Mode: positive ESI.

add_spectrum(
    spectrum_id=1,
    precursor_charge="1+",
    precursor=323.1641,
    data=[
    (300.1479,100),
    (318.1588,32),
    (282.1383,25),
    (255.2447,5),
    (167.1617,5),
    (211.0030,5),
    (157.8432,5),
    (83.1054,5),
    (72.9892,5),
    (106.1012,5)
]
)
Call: No confident match or formula. It comes off at 261 s.

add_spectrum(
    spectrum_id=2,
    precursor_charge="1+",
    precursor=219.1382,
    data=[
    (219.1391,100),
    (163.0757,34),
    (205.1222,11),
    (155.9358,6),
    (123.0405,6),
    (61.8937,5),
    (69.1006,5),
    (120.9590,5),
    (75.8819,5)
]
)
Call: Ion formula C14H19O2+; adduct and structure open. (p = 0.91). It comes off at 300 s.
Chance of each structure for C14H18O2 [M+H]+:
  5,6-diethoxy-2-methyl-1H-indene, CCOc1cc2c(cc1OCC)CC(C)=C2 0.14
  2,2,7-trimethyl-5,8-dimethylidene-3,4-dihydrochromen-6-ol, C=c1c(O)c(C)c(=C)c2c1CCC(C)(C)O2 0.06
  C=C(C)C(=O)c1ccc(OC(C)(C)C)cc1 0.03
  not listed 0.77
Peak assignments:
  219.1391 precursor
  205.1222 C13H17O2+ (CH2 lost)
  163.0757 C10H11O2+ (C4H8 lost)

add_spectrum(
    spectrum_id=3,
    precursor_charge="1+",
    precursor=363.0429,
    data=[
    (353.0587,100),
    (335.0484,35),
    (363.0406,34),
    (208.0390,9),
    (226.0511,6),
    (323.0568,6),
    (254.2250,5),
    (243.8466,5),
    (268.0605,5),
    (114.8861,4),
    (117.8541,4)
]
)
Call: Unassigned. It comes off at 141 s.

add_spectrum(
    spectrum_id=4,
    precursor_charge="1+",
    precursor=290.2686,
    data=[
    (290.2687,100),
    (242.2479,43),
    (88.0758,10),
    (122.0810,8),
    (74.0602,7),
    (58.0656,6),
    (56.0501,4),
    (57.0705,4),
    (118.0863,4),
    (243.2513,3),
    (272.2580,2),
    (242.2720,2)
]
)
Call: Likely formula C16H35NO3 ([M+H]+, ion C16H36NO3+). (p = 0.90). It comes off at 307 s.
Chance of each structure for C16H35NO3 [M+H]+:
  N,N-bis(2-hydroxyethyl)dodecan-1-amine oxide, CCCCCCCCCCCC[N+]([O-])(CCO)CCO 0.49
  not listed 0.51
Peak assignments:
  290.2687 precursor
  272.2580 C16H34NO2+ (H2O lost)
  242.2479 C15H32NO+ (CH4O2 lost)
  122.0810 C4H12NO3+ (C12H24 lost)
  118.0863 C5H12NO2+ (C11H24O lost)
  88.0758 C4H10NO+
  74.0602 C3H8NO+
  58.0656 C3H8N+
  57.0705 C4H9+
  56.0501 C3H6N+

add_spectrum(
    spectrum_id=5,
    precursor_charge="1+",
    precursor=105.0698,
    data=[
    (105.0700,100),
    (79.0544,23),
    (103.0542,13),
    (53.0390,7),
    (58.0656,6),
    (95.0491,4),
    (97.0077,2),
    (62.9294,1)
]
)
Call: Ion formula C8H9+; adduct and structure open. (p = 1.00). It comes off at 290 s.
Peak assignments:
  105.0700 precursor
  79.0544 C6H7+ (C2H2 lost)
  53.0390 C4H5+ (C4H4 lost)

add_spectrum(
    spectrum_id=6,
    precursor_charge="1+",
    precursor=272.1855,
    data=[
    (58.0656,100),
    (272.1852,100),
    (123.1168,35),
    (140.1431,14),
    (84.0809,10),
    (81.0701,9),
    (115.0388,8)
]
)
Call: Likely formula C14H25NO4 ([M+H]+, ion C14H26NO4+). (p = 0.97). It comes off at 133 s.
Chance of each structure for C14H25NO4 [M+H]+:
  COC(=O)CCC(=O)OC1CC(C)(C)NC(C)(C)C1 0.25
  CC1(C)CC(OC(=O)CCCC(=O)O)CC(C)(C)N1 0.23
  CC(CC(=O)OC1CC(C)(C)NC(C)(C)C1)C(=O)O 0.04
  not listed 0.48
Peak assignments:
  272.1852 precursor
  140.1431 C9H18N+ (C5H8O4 lost)
  123.1168 C9H15+ (C5H11NO4 lost)
  115.0388 C5H7O3+ (C9H19NO lost)
  84.0809 C5H10N+ (C9H16O4 lost)
  81.0701 C6H9+ (C8H17NO4 lost)
  58.0656 C3H8N+

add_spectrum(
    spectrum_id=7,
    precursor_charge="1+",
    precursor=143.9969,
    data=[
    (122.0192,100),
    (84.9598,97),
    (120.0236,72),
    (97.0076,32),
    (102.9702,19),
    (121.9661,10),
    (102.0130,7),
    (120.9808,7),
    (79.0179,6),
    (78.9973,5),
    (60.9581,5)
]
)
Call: Unassigned. It comes off at 180 s.

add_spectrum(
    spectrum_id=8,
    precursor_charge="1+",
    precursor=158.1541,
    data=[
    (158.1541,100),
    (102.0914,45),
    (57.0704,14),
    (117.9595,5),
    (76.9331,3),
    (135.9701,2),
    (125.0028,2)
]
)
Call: Likely formula C9H19NO ([M+H]+, ion C9H20NO+). (p = 0.96). It comes off at 275 s.
Peak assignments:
  158.1541 precursor
  102.0914 C5H12NO+ (C4H8 lost)
  57.0704 C4H9+ (C5H11NO lost)

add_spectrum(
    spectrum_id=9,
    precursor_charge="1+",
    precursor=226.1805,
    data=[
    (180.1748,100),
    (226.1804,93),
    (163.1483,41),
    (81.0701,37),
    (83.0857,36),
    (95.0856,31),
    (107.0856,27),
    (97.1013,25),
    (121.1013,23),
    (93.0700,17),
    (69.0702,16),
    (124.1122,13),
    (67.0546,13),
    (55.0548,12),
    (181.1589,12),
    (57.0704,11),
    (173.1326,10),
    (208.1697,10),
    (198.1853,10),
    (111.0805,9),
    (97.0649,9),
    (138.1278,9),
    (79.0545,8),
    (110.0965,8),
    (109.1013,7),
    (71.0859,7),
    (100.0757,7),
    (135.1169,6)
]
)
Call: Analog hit: FA 13:1;O2 | [M+H-H2O]+ | delta -0.9840 | +HN -O. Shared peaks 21, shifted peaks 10. That gives C13H24NO2+. Most simply O replaced by NH (such as acid to amide), position undetermined. The formula is firmer than the structure. It comes off at 259 s.
Peak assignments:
  226.1804 precursor
  181.1589 C12H21O+ (CH3NO lost)
  180.1748 C12H22N+ (CH2O2 lost)
  163.1483 C12H19+ (CH5NO2 lost)
  138.1278 C9H16N+ (C4H8O2 lost)
  135.1169 C10H15+ (C3H9NO2 lost)
  124.1122 C8H14N+ (C5H10O2 lost)
  121.1013 C9H13+ (C4H11NO2 lost)
  111.0805 C7H11O+ (C6H13NO lost)
  110.0965 C7H12N+ (C6H12O2 lost)
  109.1013 C8H13+ (C5H11NO2 lost)
  107.0856 C8H11+ (C5H13NO2 lost)
  100.0757 C5H10NO+ (C8H14O lost)
  97.1013 C7H13+ (C6H11NO2 lost)
  97.0649 C6H9O+ (C7H15NO lost)
  95.0856 C7H11+ (C6H13NO2 lost)
  93.0700 C7H9+ (C6H15NO2 lost)
  83.0857 C6H11+ (C7H13NO2 lost)
  81.0701 C6H9+ (C7H15NO2 lost)
  79.0545 C6H7+ (C7H17NO2 lost)
  71.0859 C5H11+ (C8H13NO2 lost)
  69.0702 C5H9+ (C8H15NO2 lost)
  67.0546 C5H7+ (C8H17NO2 lost)
  57.0704 C4H9+ (C9H15NO2 lost)
  55.0548 C4H7+ (C9H17NO2 lost)

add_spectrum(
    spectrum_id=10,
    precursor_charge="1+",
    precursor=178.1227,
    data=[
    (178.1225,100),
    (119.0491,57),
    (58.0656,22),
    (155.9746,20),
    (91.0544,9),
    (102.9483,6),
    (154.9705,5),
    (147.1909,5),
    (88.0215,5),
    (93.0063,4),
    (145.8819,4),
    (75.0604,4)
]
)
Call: Ion formula C11H16NO+; adduct and structure open. (p = 1.00). It comes off at 139 s.
Chance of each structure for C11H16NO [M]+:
  trimethyl(phenacyl)azanium, C[N+](C)(C)CC(=O)c1ccccc1 0.23
  (3-formylphenyl)methyl-trimethylazanium, C[N+](C)(C)Cc1cccc(C=O)c1 0.18
  (2-formylphenyl)methyl-trimethylazanium, C[N+](C)(C)Cc1ccccc1C=O 0.17
  (4-formylphenyl)methyl-trimethylazanium, C[N+](C)(C)Cc1ccc(C=O)cc1 0.04
  not listed 0.38
Peak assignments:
  178.1225 precursor
  119.0491 C8H7O+ (C3H9N lost)
  91.0544 C7H7+ (C4H9NO lost)
  58.0656 C3H8N+ (C8H8O lost)

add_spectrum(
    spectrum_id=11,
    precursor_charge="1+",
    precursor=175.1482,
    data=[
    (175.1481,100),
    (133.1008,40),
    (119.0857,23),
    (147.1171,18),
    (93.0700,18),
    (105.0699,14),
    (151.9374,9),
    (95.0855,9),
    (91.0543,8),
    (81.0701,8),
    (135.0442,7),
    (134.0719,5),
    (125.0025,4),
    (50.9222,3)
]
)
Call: Ion formula C13H19+; adduct and structure open. (p = 1.00). It comes off at 284 s.
Peak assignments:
  175.1481 precursor
  147.1171 C11H15+ (C2H4 lost)
  133.1008 C10H13+ (C3H6 lost)
  119.0857 C9H11+ (C4H8 lost)
  105.0699 C8H9+ (C5H10 lost)
  95.0855 C7H11+ (C6H8 lost)
  93.0700 C7H9+ (C6H10 lost)
  91.0543 C7H7+ (C6H12 lost)
  81.0701 C6H9+ (C7H10 lost)

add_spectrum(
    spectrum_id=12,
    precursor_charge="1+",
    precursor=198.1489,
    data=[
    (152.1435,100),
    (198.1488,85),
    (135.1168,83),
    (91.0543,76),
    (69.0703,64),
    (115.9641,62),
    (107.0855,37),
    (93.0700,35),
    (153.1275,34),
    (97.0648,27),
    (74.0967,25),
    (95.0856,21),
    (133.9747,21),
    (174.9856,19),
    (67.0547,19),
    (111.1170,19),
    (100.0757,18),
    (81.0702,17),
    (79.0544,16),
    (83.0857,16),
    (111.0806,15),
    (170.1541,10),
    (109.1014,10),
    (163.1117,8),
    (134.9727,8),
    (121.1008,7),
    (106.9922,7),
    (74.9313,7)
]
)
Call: Ion formula C11H20NO2+; adduct and structure open. (p = 1.00). It comes off at 212 s.
Chance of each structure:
  azacyclododecane-2,12-dione, O=C1CCCCCCCCCC(=O)N1 as [M+H]+ 0.09
  11-amino-11-oxoundecanoic acid, NC(=O)CCCCCCCCCC(=O)O as [M+H-H2O]+ (in silico) 0.03
  not listed 0.88
Peak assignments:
  198.1488 precursor
  170.1541 C10H20NO+ (CO lost)
  163.1117 C11H15O+ (H2O + NH3 lost)
  153.1275 C10H17O+ (CH3NO lost)
  152.1435 C10H18N+ (CH2O2 lost)
  135.1168 C10H15+ (CH5NO2 lost)
  121.1008 C9H13+ (C2H7NO2 lost)
  111.1170 C8H15+ (C3H5NO2 lost)
  111.0806 C7H11O+ (C4H9NO lost)
  109.1014 C8H13+ (C3H7NO2 lost)
  107.0855 C8H11+ (C3H9NO2 lost)
  100.0757 C5H10NO+ (C6H10O lost)
  97.0648 C6H9O+ (C5H11NO lost)
  95.0856 C7H11+ (C4H9NO2 lost)
  93.0700 C7H9+ (C4H11NO2 lost)
  91.0543 C7H7+ (C4H13NO2 lost)
  83.0857 C6H11+ (C5H9NO2 lost)
  81.0702 C6H9+ (C5H11NO2 lost)
  79.0544 C6H7+ (C5H13NO2 lost)
  74.0967 C4H12N+ (C7H8O2 lost)
  69.0703 C5H9+ (C6H11NO2 lost)
  67.0547 C5H7+ (C6H13NO2 lost)

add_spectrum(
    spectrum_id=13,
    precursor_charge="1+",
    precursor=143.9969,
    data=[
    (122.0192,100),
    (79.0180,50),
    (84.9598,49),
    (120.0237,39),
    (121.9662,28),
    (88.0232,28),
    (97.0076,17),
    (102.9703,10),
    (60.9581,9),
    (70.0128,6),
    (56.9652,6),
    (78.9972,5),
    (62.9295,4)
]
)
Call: Unknown. It comes off at 270 s.

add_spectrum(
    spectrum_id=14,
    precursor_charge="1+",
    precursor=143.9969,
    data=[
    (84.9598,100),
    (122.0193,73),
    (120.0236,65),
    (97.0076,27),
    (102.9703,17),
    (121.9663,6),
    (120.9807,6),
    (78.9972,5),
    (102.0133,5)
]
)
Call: Unknown. It comes off at 149 s.

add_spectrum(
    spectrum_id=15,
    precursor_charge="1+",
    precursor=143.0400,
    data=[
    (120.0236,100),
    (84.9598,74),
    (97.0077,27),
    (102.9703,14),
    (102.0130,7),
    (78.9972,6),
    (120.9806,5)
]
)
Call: No confident match or formula. It comes off at 123 s.

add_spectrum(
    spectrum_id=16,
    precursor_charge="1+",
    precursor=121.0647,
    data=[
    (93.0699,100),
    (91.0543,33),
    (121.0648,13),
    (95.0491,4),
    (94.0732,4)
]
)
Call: Ion formula C8H9O+; adduct and structure open. Class: Benzene and substituted derivatives. (p = 1.00). It comes off at 305 s.
Peak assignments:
  121.0648 precursor
  95.0491 C6H7O+ (C2H2 lost)
  93.0699 C7H9+ (CO lost)
  91.0543 C7H7+ (CH2O lost)

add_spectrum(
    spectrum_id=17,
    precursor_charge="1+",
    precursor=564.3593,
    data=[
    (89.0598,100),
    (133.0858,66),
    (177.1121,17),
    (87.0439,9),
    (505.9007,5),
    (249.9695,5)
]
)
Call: dodecaethylene glycol, OCCOCCOCCOCCOCCOCCOCCOCCOCCOCCOCCOCCO; C24H50O13, [M+NH4]+. No standard was run. (p = 0.97). It comes off at 177 s.
Chance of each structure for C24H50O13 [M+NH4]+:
  dodecaethylene glycol, OCCOCCOCCOCCOCCOCCOCCOCCOCCOCCOCCOCCO 0.97
  not listed 0.03
Peak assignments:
  177.1121 C8H17O4+
  133.0858 C6H13O3+
  89.0598 C4H9O2+
  87.0439 C4H7O2+

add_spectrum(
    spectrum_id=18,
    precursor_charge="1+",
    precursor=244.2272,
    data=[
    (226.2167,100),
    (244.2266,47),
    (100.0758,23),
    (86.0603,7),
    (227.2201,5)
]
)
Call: Likely formula C14H29NO2 ([M+H]+, ion C14H30NO2+). (p = 0.95). It comes off at 265 s.
Peak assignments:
  244.2266 precursor
  226.2167 C14H28NO+ (H2O lost)
  100.0758 C5H10NO+ (C9H20O lost)
  86.0603 C4H8NO+ (C10H22O lost)

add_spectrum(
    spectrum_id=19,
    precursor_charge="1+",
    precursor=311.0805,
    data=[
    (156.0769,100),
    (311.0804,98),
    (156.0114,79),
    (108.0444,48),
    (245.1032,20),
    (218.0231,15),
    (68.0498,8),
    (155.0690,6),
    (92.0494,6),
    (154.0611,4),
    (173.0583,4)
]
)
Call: [M+H]+, C12H14N4O4S, COc1cc(NS(=O)(=O)c2ccc(N)cc2)nc(OC)n1, Sulfadimethoxine [level 2] The isomer Sulfadoxine (COc1ncnc(NS(=O)(=O)c2ccc(N)cc2)c1OC) fits about as well. It comes off at 217 s.
Peak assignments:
  311.0804 precursor
  245.1032 C12H13N4O2+ (H2O2S lost)
  218.0231 C6H8N3O4S+ (C6H7N lost)
  156.0769 C6H10N3O2+ (C6H5NO2S lost)
  156.0114 C6H6NO2S+ (C6H9N3O2 lost)
  154.0611 C6H8N3O2+ (C6H7NO2S lost)
  108.0444 C6H6NO+
  92.0494 C6H6N+

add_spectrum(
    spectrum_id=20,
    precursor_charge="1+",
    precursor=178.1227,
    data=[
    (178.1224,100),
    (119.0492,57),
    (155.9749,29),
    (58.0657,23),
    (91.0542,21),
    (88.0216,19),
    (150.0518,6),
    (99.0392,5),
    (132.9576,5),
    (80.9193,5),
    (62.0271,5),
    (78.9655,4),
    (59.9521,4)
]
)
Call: Ion formula C11H16NO+; adduct and structure open. (p = 1.00). It comes off at 108 s.
Chance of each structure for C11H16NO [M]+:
  trimethyl(phenacyl)azanium, C[N+](C)(C)CC(=O)c1ccccc1 0.23
  (3-formylphenyl)methyl-trimethylazanium, C[N+](C)(C)Cc1cccc(C=O)c1 0.18
  (2-formylphenyl)methyl-trimethylazanium, C[N+](C)(C)Cc1ccccc1C=O 0.17
  (4-formylphenyl)methyl-trimethylazanium, C[N+](C)(C)Cc1ccc(C=O)cc1 0.04
  not listed 0.38
Peak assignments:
  178.1224 precursor
  119.0492 C8H7O+ (C3H9N lost)
  91.0542 C7H7+ (C4H9NO lost)
  58.0657 C3H8N+ (C8H8O lost)

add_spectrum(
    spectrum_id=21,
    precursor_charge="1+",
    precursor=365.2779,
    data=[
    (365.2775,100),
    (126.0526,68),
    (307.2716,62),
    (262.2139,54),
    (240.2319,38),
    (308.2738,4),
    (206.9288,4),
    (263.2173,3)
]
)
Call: [M+Na]+ of C19H38N2O3: Lauramidopropyl betaine, CCCCCCCCCCCC(=O)NCCC[N+](C)(C)CC(=O)[O-], or an isomer much like it. Class: Carboxylic acids and derivatives. (p = 0.94). It comes off at 296 s.
Chance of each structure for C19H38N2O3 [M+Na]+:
  Lauramidopropyl betaine, CCCCCCCCCCCC(=O)NCCC[N+](C)(C)CC(=O)[O-] 0.94
  not listed 0.06
Peak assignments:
  365.2775 precursor
  307.2716 C17H36N2NaO+ (C2H2O2 lost)
  262.2139 C15H29NNaO+ (C4H9NO2 lost)
  240.2319 C15H30NO+ (C4H8NNaO2 lost)
  126.0526 C4H9NNaO2+

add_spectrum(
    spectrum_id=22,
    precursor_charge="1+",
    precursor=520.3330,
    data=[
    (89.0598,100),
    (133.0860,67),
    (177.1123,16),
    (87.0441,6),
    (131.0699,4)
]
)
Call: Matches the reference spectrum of undecaethylene glycol. Formula C22H46O12, ion [M+NH4]+, structure OCCOCCOCCOCCOCCOCCOCCOCCOCCOCCOCCO. It comes off at 172 s.
Peak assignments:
  177.1123 C8H17O4+
  133.0860 C6H13O3+
  131.0699 C6H11O3+
  89.0598 C4H9O2+
  87.0441 C4H7O2+

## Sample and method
Source given for the study: C57BL/6N
Instrument: Q Exactive
Method: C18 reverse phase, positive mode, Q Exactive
Time: surgery
Latitude and longitude as deposited: 42.06 N, 87.67 W
Extract: methanol-water (1:1)
Title: ONR Primary - Stool
